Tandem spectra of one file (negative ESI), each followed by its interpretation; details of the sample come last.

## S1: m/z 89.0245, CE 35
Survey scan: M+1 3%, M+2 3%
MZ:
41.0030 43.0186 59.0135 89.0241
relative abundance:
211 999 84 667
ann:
[C2HO- loss of CH4O2] [C2H3O- loss of CH2O2] [C2H3O2- loss of CH2O] [C3H5O3- (precursor)]
What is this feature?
Composition C3H5O3-; not identified further. (p = 1.00). Retention time: 8.6 min.

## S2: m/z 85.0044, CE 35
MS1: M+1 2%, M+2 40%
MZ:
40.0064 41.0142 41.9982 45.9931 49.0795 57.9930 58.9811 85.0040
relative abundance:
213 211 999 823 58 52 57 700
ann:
- - [CNO- loss of HNCO] - - [CNO2- loss of HCN] - [C2HN2O2- (precursor)]
Annotation?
Composition C2HN2O2-; not identified further. (p = 0.92). Retention time: 8.6 min.

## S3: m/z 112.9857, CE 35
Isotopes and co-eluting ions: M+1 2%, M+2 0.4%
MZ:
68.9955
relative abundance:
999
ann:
[CF3- loss of CO2]
What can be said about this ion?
Composition C2F3O2-; not identified further. Possibly formed in the source. (p = 1.00). Retention time: 8.7 min.

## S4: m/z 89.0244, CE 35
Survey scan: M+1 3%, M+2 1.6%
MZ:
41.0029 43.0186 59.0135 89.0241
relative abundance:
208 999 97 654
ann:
[C2HO- loss of CH4O2] [C2H3O- loss of CH2O2] [C2H3O2- loss of CH2O] [C3H5O3- (precursor)]
Best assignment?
Composition C3H5O3-; not identified further. (p = 1.00). Retention time: 8.7 min.

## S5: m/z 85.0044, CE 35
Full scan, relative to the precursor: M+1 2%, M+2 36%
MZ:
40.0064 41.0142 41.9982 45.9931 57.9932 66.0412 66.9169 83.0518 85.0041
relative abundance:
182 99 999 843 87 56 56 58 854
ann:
- - [CNO- loss of HNCO] - [CNO2- loss of HCN] - - - [C2HN2O2- (precursor)]
What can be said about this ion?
Composition C2HN2O2-; not identified further. (p = 0.92). Retention time: 8.7 min.

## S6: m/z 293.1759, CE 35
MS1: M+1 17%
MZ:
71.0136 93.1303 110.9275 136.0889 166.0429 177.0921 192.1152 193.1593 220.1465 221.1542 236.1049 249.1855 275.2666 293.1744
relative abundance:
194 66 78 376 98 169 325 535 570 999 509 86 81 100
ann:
[C3H3O2-] - - [C9H12O-•] - [C11H13O2-] [C12H16O2-•] [C13H21O-] [C14H20O2-•] [C14H21O2- loss of C3H4O2] [C13H16O4-•] [C16H25O2- loss of CO2] - [C17H25O4- (precursor)]
Which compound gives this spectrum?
Level 4: C17H25O4-. Retention time: 8.7 min.

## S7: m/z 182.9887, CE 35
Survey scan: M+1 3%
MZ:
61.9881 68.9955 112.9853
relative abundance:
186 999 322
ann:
- [CF3-] [C2F3O2- loss of CHF3]
What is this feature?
Composition C3HF6O2-; not identified further. Likely class: Organooxygen compounds. (p = 0.99). Retention time: 8.8 min.

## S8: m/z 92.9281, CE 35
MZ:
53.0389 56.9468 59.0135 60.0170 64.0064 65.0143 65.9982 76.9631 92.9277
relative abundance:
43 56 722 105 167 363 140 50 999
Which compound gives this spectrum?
No confident match or formula. Retention time: 8.8 min.

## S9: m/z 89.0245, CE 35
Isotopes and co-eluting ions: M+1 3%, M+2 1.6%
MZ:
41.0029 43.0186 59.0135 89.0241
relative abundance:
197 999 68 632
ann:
[C2HO- loss of CH4O2] [C2H3O- loss of CH2O2] [C2H3O2- loss of CH2O] [C3H5O3- (precursor)]
What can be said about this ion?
Composition C3H5O3-; not identified further. (p = 1.00). Retention time: 8.8 min.

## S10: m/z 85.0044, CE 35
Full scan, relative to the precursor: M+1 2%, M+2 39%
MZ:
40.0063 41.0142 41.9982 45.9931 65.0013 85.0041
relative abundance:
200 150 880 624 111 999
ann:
- - [CNO- loss of HNCO] - - [C2HN2O2- (precursor)]
Identity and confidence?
Composition C2HN2O2-; not identified further. (p = 0.92). Retention time: 8.8 min.

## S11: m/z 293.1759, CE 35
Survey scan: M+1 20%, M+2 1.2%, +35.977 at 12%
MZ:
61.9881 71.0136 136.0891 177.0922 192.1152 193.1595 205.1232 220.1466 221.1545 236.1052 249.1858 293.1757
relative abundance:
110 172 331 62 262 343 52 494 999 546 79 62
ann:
- [C3H3O2-] [C9H12O-•] [C11H13O2-] [C12H16O2-•] [C13H21O-] [C13H17O2- loss of C4H8O2] [C14H20O2-•] [C14H21O2- loss of C3H4O2] [C13H16O4-•] [C16H25O2- loss of CO2] [C17H25O4- (precursor)]
What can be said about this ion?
Formula only (level 4): ion C17H25O4-; adduct uncertain. Retention time: 8.8 min.

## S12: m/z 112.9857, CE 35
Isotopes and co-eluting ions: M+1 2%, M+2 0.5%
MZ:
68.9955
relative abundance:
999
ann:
[CF3- loss of CO2]
Identity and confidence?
Composition C2F3O2-; not identified further. Likely class: Carboxylic acids and derivatives. Possibly formed in the source. (p = 1.00). Retention time: 8.8 min.

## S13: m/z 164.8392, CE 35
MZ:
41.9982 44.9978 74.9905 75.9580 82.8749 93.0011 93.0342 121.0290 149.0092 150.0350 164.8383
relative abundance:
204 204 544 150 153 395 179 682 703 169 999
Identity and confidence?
Not annotated. Retention time: 8.8 min.

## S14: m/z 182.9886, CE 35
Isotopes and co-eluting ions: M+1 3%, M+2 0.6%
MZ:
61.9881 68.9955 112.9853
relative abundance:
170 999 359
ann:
- [CF3-] [C2F3O2- loss of CHF3]
Annotation?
Composition C3HF6O2-; not identified further. (p = 0.99). Retention time: 8.8 min.

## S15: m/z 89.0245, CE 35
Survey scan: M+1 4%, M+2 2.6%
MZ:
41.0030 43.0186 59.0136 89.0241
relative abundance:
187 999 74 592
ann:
[C2HO- loss of CH4O2] [C2H3O- loss of CH2O2] [C2H3O2- loss of CH2O] [C3H5O3- (precursor)]
Which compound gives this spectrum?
Composition C3H5O3-; not identified further. (p = 1.00). Retention time: 8.8 min.

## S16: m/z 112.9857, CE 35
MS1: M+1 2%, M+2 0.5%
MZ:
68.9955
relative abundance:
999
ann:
[CF3- loss of CO2]
Annotation?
Composition C2F3O2-; not identified further. Likely class: Carboxylic acids and derivatives. Possibly formed in the source. (p = 1.00). Retention time: 8.9 min.

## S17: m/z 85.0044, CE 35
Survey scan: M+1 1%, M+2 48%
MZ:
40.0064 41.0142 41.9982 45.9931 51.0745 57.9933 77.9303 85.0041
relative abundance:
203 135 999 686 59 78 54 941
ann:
- - [CNO- loss of HNCO] - - [CNO2- loss of HCN] - [C2HN2O2- (precursor)]
Identity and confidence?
Composition C2HN2O2-; not identified further. (p = 0.92). Retention time: 8.9 min.

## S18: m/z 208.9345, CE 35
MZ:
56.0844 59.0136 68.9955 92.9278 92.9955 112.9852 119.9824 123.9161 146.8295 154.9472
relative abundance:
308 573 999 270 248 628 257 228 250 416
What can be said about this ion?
No annotation. Retention time: 8.9 min.

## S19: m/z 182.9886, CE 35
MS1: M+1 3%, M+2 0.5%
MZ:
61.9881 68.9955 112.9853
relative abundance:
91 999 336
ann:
- [CF3-] [C2F3O2- loss of CHF3]
Best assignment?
Composition C3HF6O2-; not identified further. Likely class: Organooxygen compounds. (p = 0.99). Retention time: 8.9 min.

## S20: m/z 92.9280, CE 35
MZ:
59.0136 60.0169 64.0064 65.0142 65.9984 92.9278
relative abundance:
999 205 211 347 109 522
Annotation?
Unassigned. Retention time: 8.9 min.

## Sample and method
Source: Homo sapiens
MS platform: Thermo Orbitrap Fusion Lumos Tribrid
Preparation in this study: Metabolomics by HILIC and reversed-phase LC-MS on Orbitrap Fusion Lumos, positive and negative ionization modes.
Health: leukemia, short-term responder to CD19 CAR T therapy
Method: HILIC negative mode
Material: CAR-T cells
Treatment: rapamycin (mTOR inhibitor)
This injection: outcome: Short term responders
Study: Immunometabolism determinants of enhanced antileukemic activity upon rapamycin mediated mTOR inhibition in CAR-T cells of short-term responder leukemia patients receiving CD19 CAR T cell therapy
